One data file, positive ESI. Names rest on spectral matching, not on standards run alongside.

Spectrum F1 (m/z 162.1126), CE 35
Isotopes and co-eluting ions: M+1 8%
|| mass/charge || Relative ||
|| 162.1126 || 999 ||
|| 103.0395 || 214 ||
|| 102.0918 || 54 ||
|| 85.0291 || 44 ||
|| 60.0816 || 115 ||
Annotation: Composition C7H16NO3+; not identified further. tR 7.4 min.
Annotated peaks: 162.1126 = C7H16NO3+ precursor; 103.0395 = C4H7O3+ (C3H9N lost); 102.0918 = C5H12NO+ (C2H4O2 lost); 85.0291 = C4H5O2+ (C3H11NO lost); 60.0816 = C3H10N+ (C4H6O3 lost)

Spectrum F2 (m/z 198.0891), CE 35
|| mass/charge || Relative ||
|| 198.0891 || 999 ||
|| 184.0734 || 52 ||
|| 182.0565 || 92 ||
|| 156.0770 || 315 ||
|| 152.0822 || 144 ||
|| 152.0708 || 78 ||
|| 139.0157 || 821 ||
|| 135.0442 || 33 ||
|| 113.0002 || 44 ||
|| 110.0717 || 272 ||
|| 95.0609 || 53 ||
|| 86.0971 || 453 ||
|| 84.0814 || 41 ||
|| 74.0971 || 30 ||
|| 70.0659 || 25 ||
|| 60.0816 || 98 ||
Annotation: Likely formula C8H17NO2 ([M+K]+, ion C8H17KNO2+). Class: Carboxylic acids and derivatives. Another ion of the same compound would help confirm this. tR 7.4 min.
Annotated peaks: 198.0891 = C8H17KNO2+ precursor; 184.0734 = C7H15KNO2+ (CH2 lost); 139.0157 = C5H8KO2+ (C3H9N lost); 113.0002 = C3H6KO2+ (C5H11N lost); 86.0971 = C5H12N+ (C3H5KO2 lost); 84.0814 = C5H10N+ (C3H7KO2 lost); 60.0816 = C3H10N+ (C5H7KO2 lost)

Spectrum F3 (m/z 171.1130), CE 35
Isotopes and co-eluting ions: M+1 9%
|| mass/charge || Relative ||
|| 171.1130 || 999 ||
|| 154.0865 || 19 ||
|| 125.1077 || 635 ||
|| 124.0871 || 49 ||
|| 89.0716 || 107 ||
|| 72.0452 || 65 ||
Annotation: Likely formula C8H14N2O2 ([M+H]+, ion C8H15N2O2+). Class: Carboxylic acids and derivatives. tR 7.4 min.
Annotated peaks: 171.1130 = C8H15N2O2+ precursor; 125.1077 = C7H13N2+ (CH2O2 lost); 89.0716 = C3H9N2O+ (C5H6O lost); 72.0452 = C3H6NO+ (C5H9NO lost)

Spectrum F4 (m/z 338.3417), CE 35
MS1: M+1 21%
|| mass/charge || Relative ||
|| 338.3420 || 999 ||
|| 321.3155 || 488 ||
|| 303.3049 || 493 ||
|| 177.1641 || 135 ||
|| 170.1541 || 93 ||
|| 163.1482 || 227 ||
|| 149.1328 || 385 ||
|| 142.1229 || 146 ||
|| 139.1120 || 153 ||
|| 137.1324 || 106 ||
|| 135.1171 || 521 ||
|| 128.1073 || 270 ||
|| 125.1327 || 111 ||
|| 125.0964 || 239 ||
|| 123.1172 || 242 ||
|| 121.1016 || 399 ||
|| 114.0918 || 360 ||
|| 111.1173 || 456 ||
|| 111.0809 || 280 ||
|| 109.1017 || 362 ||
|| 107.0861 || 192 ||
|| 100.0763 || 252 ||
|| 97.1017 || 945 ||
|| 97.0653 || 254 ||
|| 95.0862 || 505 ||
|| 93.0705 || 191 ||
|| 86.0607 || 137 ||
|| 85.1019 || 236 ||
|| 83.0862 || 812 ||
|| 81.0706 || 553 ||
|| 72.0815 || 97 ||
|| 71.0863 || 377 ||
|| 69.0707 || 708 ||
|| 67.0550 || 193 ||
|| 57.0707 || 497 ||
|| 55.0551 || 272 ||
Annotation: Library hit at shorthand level: FA 22:1 amide | C22H43NO | [M+H]+. Double-bond position and branching are not determined. (fatty acid amide). tR 7.4 min.
Annotated peaks: 338.3420 = C22H44NO+ precursor; 321.3155 = C22H41O+ (NH3 lost); 303.3049 = C22H39+ (H2O + NH3 lost); 177.1641 = C13H21+ (C9H23NO lost); 170.1541 = C10H20NO+ (C12H24 lost); 163.1482 = C12H19+ (C10H25NO lost); 149.1328 = C11H17+ (C11H27NO lost); 142.1229 = C8H16NO+ (C14H28 lost); 139.1120 = C9H15O+ (C13H29N lost); 137.1324 = C10H17+; 135.1171 = C10H15+; 128.1073 = C7H14NO+; 125.1327 = C9H17+; 125.0964 = C8H13O+; 123.1172 = C9H15+; 121.1016 = C9H13+; 114.0918 = C6H12NO+; 111.1173 = C8H15+; 111.0809 = C7H11O+; 109.1017 = C8H13+; 107.0861 = C8H11+; 100.0763 = C5H10NO+; 97.1017 = C7H13+; 97.0653 = C6H9O+; 95.0862 = C7H11+; 93.0705 = C7H9+; 86.0607 = C4H8NO+; 85.1019 = C6H13+; 83.0862 = C6H11+; 81.0706 = C6H9+; 71.0863 = C5H11+; 69.0707 = C5H9+; 67.0550 = C5H7+; 57.0707 = C4H9+; 55.0551 = C4H7+

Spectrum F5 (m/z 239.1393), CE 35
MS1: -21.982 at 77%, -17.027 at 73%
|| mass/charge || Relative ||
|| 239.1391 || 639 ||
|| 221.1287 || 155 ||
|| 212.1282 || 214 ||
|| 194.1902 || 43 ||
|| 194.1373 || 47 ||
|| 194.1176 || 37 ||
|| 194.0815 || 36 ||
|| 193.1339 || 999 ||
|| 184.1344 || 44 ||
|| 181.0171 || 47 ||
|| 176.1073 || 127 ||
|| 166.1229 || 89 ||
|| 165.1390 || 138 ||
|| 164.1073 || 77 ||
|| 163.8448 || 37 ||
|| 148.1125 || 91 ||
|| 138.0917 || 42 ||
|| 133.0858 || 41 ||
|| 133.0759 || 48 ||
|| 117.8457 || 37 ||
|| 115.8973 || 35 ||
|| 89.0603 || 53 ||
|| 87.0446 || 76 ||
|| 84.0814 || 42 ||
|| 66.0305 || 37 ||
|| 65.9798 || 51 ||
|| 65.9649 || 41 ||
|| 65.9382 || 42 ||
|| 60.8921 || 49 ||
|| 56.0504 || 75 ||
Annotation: Composition C12H19N2O3+; not identified further. tR 7.4 min.
Chance of each structure for C12H18N2O3 [M+H]+: O=C(O)C1C2CNCC(C2)C2CCCC(=O)N21: 0.04; 2-amino-6-(2-formyl-5-methylpyrrol-1-yl)hexanoic acid, Cc1ccc(C=O)n1CCCCC(N)C(=O)O (in silico): 0.04; O=C(O)C1CC2(CN1)CC1(CCCC1)NC2=O: 0.03; not listed: 0.89
Annotated peaks: 239.1391 = C12H19N2O3+ precursor; 221.1287 = C12H17N2O2+ (H2O lost); 212.1282 = C11H18NO3+ (HCN lost); 193.1339 = C11H17N2O+ (CH2O2 lost); 184.1344 = C10H18NO2+ (C2HNO lost); 176.1073 = C11H14NO+ (CH5NO2 lost); 166.1229 = C10H16NO+ (C2H3NO2 lost); 165.1390 = C10H17N2+ (C2H2O3 lost); 164.1073 = C10H14NO+ (C2H5NO2 lost); 148.1125 = C10H14N+ (C2H5NO3 lost); 138.0917 = C8H12NO+ (C4H7NO2 lost); 133.0759 = C8H9N2+ (C4H10O3 lost); 87.0446 = C4H7O2+ (C8H12N2O lost); 84.0814 = C5H10N+ (C7H9NO3 lost); 56.0504 = C3H6N+ (C9H13NO3 lost)

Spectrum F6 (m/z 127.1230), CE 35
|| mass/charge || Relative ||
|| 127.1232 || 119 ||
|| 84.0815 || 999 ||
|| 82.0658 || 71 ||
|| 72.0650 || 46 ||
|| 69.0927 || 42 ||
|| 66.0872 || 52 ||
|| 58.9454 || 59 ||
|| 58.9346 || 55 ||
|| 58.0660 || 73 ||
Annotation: Composition C7H15N2+; not identified further. tR 7.4 min.
Annotated peaks: 127.1232 = C7H15N2+ precursor; 84.0815 = C5H10N+ (C2H5N lost); 82.0658 = C5H8N+ (C2H7N lost); 58.0660 = C3H8N+ (C4H7N lost)

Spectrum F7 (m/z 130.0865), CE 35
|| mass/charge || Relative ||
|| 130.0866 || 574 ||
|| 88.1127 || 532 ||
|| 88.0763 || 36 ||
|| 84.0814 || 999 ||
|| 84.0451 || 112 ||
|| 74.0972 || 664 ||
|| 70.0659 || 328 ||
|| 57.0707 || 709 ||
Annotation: Composition C6H12NO2+; not identified further. Possibly formed in the source. tR 7.4 min.
Annotated peaks: 130.0866 = C6H12NO2+ precursor; 84.0814 = C5H10N+ (CH2O2 lost); 84.0451 = C4H6NO+ (C2H6O lost); 74.0972 = C4H12N+ (C2O2 lost); 70.0659 = C4H8N+ (C2H4O2 lost); 57.0707 = C4H9+ (C2H3NO2 lost)

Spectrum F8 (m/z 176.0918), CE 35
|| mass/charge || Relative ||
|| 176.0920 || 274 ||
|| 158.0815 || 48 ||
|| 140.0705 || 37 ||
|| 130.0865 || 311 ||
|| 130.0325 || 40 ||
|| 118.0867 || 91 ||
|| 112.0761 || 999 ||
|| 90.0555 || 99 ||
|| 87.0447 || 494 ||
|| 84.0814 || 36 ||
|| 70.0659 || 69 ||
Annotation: Level 2: C7H13NO4 | [M+H]+ | C(=O)(O)C(C)NCCCC(=O)O. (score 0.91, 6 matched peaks). tR 7.4 min.
Annotated peaks: 176.0920 = C7H14NO4+ precursor; 158.0815 = C7H12NO3+ (H2O lost); 140.0705 = C7H10NO2+ (2 H2O lost); 130.0865 = C6H12NO2+ (CH2O2 lost); 112.0761 = C6H10NO+ (CH2O2 + H2O lost); 90.0555 = C3H8NO2+ (C4H6O2 lost); 87.0447 = C4H7O2+ from *CCCC(=O)O; 84.0814 = C5H10N+ (C2H4O4 lost)

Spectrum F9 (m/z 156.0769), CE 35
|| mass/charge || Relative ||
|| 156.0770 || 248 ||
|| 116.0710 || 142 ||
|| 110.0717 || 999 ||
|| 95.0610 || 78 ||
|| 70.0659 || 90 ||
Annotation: Composition C6H10N3O2+; not identified further. Class: Carboxylic acids and derivatives. tR 7.4 min.
Annotated peaks: 156.0770 = C6H10N3O2+ precursor; 116.0710 = C5H10NO2+ (CN2 lost); 110.0717 = C5H8N3+ (CH2O2 lost); 95.0610 = C5H7N2+ (CH3NO2 lost); 70.0659 = C4H8N+ (C2H2N2O2 lost)

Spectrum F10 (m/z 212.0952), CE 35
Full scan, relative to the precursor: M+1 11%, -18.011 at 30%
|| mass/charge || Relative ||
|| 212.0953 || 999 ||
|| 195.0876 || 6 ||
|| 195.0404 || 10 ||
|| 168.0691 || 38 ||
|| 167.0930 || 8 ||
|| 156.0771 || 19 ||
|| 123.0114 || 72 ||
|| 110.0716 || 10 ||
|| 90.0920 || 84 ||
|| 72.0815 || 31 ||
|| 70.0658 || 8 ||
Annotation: Composition C7H18NO4S+; not identified further. Class: Organic sulfonic acids and derivatives. tR 7.5 min.
Chance of each structure for C7H17NO4S [M+H]+: C[N+](C)(CCO)CCCS(=O)(=O)[O-]: 0.30; not listed: 0.70
Annotated peaks: 212.0953 = C7H18NO4S+ precursor; 168.0691 = C5H14NO3S+ (C2H4O lost); 123.0114 = C3H7O3S+ (C4H11NO lost); 90.0920 = C4H12NO+ (C3H6O3S lost); 72.0815 = C4H10N+ (C3H8O4S lost); 70.0658 = C4H8N+ (C3H10O4S lost)

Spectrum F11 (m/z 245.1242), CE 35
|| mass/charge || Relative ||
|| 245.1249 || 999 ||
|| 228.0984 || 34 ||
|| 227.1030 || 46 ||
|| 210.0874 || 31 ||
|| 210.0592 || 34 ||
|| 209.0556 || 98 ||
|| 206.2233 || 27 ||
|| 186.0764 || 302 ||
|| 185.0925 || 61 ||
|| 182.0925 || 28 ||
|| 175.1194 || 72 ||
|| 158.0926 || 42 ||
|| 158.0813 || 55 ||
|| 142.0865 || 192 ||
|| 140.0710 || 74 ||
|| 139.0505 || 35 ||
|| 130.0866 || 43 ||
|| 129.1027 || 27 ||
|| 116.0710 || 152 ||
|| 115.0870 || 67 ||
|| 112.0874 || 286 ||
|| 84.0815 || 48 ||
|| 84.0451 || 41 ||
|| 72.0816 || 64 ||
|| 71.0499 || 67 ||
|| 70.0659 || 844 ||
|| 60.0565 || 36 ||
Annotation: Likely formula C9H16N4O4 ([M+H]+, ion C9H17N4O4+). Class: Carboxylic acids and derivatives. tR 7.5 min.
Chance of each structure for C9H16N4O4 [M+H]+: CC(=O)C(=O)OC(=O)C(N)CCCN=C(N)N: 0.13; CC(=O)C(=O)NC(CCCNC(=N)N)C(=O)O (in silico): 0.06; not listed: 0.81
Annotated peaks: 245.1249 = C9H17N4O4+ precursor; 186.0764 = C8H12NO4+ (CH5N3 lost); 185.0925 = C8H13N2O3+ (CH4N2O lost); 175.1194 = C6H15N4O2+ (C3H2O2 lost); 158.0926 = C6H12N3O2+ (C3H5NO2 lost); 158.0813 = C7H12NO3+ (C2H5N3O lost); 142.0865 = C7H12NO2+ (C2H5N3O2 lost); 140.0710 = C7H10NO2+ (C2H7N3O2 lost); 139.0505 = C6H7N2O2+ (C3H10N2O2 lost); 130.0866 = C6H12NO2+ (C3H5N3O2 lost); 116.0710 = C5H10NO2+ (C4H7N3O2 lost); 115.0870 = C5H11N2O+ (C4H6N2O3 lost); 112.0874 = C5H10N3+ (C4H7NO4 lost); 84.0815 = C5H10N+ (C4H7N3O4 lost); 84.0451 = C4H6NO+ (C5H11N3O3 lost); 72.0816 = C4H10N+ (C5H7N3O4 lost); 71.0499 = C4H7O+ (C5H10N4O3 lost); 70.0659 = C4H8N+ (C5H9N3O4 lost)

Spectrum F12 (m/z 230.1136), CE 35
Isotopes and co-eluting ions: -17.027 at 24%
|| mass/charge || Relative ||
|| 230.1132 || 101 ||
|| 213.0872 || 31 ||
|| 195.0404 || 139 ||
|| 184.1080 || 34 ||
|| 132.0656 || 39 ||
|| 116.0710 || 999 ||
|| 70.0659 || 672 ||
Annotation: Likely formula C9H15N3O4 ([M+H]+, ion C9H16N3O4+). Class: Carboxylic acids and derivatives. tR 7.5 min.
Chance of each structure for C9H15N3O4 [M+H]+: prolylasparagine, NC(=O)CC(NC(=O)C1CCCN1)C(=O)O: 0.16; not listed: 0.84
Annotated peaks: 230.1132 = C9H16N3O4+ precursor; 116.0710 = C5H10NO2+ (C4H6N2O2 lost); 70.0659 = C4H8N+ (C5H8N2O4 lost)

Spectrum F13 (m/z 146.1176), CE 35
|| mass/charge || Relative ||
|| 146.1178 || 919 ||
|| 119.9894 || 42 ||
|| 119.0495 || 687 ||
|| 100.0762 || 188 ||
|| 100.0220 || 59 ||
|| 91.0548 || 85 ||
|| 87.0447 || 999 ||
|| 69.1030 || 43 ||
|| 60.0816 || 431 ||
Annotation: Composition C7H16NO2+; not identified further. Possibly formed in the source. tR 7.5 min.
Annotated peaks: 146.1178 = C7H16NO2+ precursor; 100.0762 = C5H10NO+ (C2H6O lost); 87.0447 = C4H7O2+ (C3H9N lost); 60.0816 = C3H10N+ (C4H6O2 lost)

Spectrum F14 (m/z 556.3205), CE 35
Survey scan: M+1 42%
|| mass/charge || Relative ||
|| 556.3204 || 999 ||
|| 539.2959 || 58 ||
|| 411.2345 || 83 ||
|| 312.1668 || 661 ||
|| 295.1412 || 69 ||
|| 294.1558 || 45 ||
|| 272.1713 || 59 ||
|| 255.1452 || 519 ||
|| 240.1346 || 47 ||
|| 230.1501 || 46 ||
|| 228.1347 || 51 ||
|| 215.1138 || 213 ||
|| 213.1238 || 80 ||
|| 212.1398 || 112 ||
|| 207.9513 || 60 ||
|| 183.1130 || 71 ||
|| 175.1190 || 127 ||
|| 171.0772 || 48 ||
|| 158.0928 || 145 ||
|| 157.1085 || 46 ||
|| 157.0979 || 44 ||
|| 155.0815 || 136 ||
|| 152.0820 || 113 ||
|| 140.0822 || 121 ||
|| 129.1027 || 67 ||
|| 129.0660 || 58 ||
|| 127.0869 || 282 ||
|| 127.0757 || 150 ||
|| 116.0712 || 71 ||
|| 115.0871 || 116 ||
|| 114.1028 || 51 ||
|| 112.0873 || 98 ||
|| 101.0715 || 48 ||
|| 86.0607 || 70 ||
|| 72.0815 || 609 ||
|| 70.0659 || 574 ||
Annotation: Likely formula C23H41N9O7 ([M+H]+, ion C23H42N9O7+). Class: Polypeptides. tR 7.5 min.
Annotated peaks: 556.3204 = C23H42N9O7+ precursor; 539.2959 = C23H39N8O7+ (NH3 lost); 411.2345 = C16H29N9O4+•; 295.1412 = C13H19N4O4+; 294.1558 = C12H24NO7+; 240.1346 = C11H18N3O3+; 230.1501 = C10H20N3O3+; 228.1347 = C10H18N3O3+; 215.1138 = C8H15N4O3+; 213.1238 = C10H17N2O3+; 212.1398 = C10H18N3O2+; 183.1130 = C9H15N2O2+; 175.1190 = C6H15N4O2+; 171.0772 = C7H11N2O3+; 158.0928 = C6H12N3O2+; 157.1085 = C6H13N4O+; 157.0979 = C7H13N2O2+; 155.0815 = C7H11N2O2+; 152.0820 = C7H10N3O+; 140.0822 = C6H10N3O+; 129.1027 = C6H13N2O+; 129.0660 = C5H9N2O2+; 127.0869 = C6H11N2O+; 127.0757 = C7H11O2+; 116.0712 = C5H10NO2+; 115.0871 = C5H11N2O+; 114.1028 = C5H12N3+; 112.0873 = C5H10N3+; 101.0715 = C4H9N2O+; 86.0607 = C4H8NO+; 72.0815 = C4H10N+; 70.0659 = C4H8N+

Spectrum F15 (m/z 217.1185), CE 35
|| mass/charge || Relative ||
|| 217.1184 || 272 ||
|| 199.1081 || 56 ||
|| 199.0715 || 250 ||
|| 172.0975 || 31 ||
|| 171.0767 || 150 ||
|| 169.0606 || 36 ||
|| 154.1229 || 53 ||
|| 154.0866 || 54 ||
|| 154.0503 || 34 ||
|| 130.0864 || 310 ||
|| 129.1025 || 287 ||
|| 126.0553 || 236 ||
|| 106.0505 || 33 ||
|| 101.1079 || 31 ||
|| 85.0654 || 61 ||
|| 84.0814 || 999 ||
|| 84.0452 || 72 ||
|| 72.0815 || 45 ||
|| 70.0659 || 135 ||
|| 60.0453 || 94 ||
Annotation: Likely formula C9H16N2O4 ([M+H]+, ion C9H17N2O4+). Class: Carboxylic acids and derivatives. tR 7.5 min.
Annotated peaks: 217.1184 = C9H17N2O4+ precursor; 199.1081 = C9H15N2O3+ (H2O lost); 171.0767 = C7H11N2O3+ (C2H6O lost); 154.0866 = C8H12NO2+ (CH5NO2 lost); 130.0864 = C6H12NO2+ (C3H5NO2 lost); 129.1025 = C6H13N2O+ (C3H4O3 lost); 126.0553 = C6H8NO2+ (C3H9NO2 lost); 85.0654 = C5H9O+ (C4H8N2O3 lost); 84.0814 = C5H10N+ (C4H7NO4 lost); 84.0452 = C4H6NO+ (C5H11NO3 lost); 72.0815 = C4H10N+ (C5H7NO4 lost); 70.0659 = C4H8N+ (C5H9NO4 lost); 60.0453 = C2H6NO+ (C7H11NO3 lost)

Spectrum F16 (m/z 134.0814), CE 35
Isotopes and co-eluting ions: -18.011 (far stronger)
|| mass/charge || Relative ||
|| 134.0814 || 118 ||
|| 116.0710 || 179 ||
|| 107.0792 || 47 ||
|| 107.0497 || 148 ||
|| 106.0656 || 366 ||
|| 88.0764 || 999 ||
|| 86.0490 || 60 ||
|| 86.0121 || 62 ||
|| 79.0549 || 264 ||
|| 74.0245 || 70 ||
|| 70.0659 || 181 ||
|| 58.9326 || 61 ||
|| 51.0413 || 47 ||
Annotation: Likely formula C5H11NO3 ([M+H]+, ion C5H12NO3+). Class: Carboxylic acids and derivatives. tR 7.5 min.
Chance of each structure for C5H11NO3 [M+H]+: CCC(O)C(N)C(=O)O: 0.13; 2-Amino-4-hydroxy-3-methylbutanoic acid, CC(CO)C(N)C(=O)O: 0.05; 2-amino-4-hydroxypentanoic acid, CC(O)CC(N)C(=O)O: 0.05; not listed: 0.77
Annotated peaks: 134.0814 = C5H12NO3+ precursor; 116.0710 = C5H10NO2+ (H2O lost); 88.0764 = C4H10NO+ (CH2O2 lost); 74.0245 = C2H4NO2+ (C3H8O lost); 70.0659 = C4H8N+ (CH2O2 + H2O lost)

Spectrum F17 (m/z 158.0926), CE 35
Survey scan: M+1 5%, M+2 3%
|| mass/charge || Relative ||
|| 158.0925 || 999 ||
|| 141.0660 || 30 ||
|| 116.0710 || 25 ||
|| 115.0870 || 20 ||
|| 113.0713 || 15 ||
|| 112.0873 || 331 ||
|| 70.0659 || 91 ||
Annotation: Composition C6H12N3O2+; not identified further. Class: Carboxylic acids and derivatives. Possibly formed in the source. tR 7.5 min.
Annotated peaks: 158.0925 = C6H12N3O2+ precursor; 141.0660 = C6H9N2O2+ (NH3 lost); 116.0710 = C5H10NO2+ (CH2N2 lost); 115.0870 = C5H11N2O+ (HNCO lost); 113.0713 = C5H9N2O+ (CH3NO lost); 112.0873 = C5H10N3+ (CH2O2 lost); 70.0659 = C4H8N+ (C2H4N2O2 lost)

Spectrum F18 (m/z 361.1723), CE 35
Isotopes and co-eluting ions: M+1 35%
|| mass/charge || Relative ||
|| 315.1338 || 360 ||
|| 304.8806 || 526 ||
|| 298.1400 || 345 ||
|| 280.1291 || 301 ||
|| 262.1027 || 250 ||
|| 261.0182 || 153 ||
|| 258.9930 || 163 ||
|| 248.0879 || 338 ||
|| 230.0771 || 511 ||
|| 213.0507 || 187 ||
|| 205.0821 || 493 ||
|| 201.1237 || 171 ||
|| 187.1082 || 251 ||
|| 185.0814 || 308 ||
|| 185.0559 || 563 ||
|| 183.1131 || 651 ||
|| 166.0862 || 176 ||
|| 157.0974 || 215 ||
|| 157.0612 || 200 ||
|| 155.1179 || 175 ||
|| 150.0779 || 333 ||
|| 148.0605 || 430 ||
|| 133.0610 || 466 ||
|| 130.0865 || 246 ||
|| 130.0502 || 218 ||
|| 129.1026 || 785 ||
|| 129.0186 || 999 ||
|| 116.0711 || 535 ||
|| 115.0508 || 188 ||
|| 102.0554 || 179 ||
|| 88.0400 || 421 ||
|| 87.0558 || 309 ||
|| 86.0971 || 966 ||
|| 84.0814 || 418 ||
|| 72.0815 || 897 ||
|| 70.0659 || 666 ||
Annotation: Likely formula C14H24N4O7 ([M+H]+, ion C14H25N4O7+). Class: Polypeptides. tR 7.5 min.
Annotated peaks: 298.1400 = C13H20N3O5+ (CH5NO2 lost); 248.0879 = C8H14N3O6+ (C6H11NO lost); 230.0771 = C8H12N3O5+ (C6H13NO2 lost); 213.0507 = C8H9N2O5+ (C6H16N2O2 lost); 205.0821 = C7H13N2O5+ (C7H12N2O2 lost); 201.1237 = C9H17N2O3+ (C5H8N2O4 lost); 187.1082 = C8H15N2O3+ (C6H10N2O4 lost); 185.0814 = C9H13O4+ (C5H12N4O3 lost); 185.0559 = C7H9N2O4+ (C7H16N2O3 lost); 183.1131 = C9H15N2O2+ (C5H10N2O5 lost); 166.0862 = C9H12NO2+ (C5H13N3O5 lost); 157.0974 = C7H13N2O2+; 157.0612 = C6H9N2O3+; 155.1179 = C8H15N2O+; 148.0605 = C5H10NO4+; 133.0610 = C4H9N2O3+; 130.0865 = C6H12NO2+; 130.0502 = C5H8NO3+; 129.1026 = C6H13N2O+; 129.0186 = C5H5O4+; 116.0711 = C5H10NO2+; 115.0508 = C4H7N2O2+; 102.0554 = C4H8NO2+; 88.0400 = C3H6NO2+; 87.0558 = C3H7N2O+; 86.0971 = C5H12N+; 84.0814 = C5H10N+; 72.0815 = C4H10N+; 70.0659 = C4H8N+

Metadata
Species: Bacteroides fragilis
Acquired on: Thermo Q-Exactive HF
Preparation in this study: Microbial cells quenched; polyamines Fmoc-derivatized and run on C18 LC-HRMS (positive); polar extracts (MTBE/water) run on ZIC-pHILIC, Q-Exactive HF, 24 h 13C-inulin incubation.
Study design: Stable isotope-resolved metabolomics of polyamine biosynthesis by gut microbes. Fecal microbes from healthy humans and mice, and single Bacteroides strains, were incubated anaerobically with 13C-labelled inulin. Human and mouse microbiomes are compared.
Treatment: 13C-labelled inulin tracer
Strain: ATCC 25285
Time: 24 h
Material: microbial cells
Method: HILIC-HRMS
Title: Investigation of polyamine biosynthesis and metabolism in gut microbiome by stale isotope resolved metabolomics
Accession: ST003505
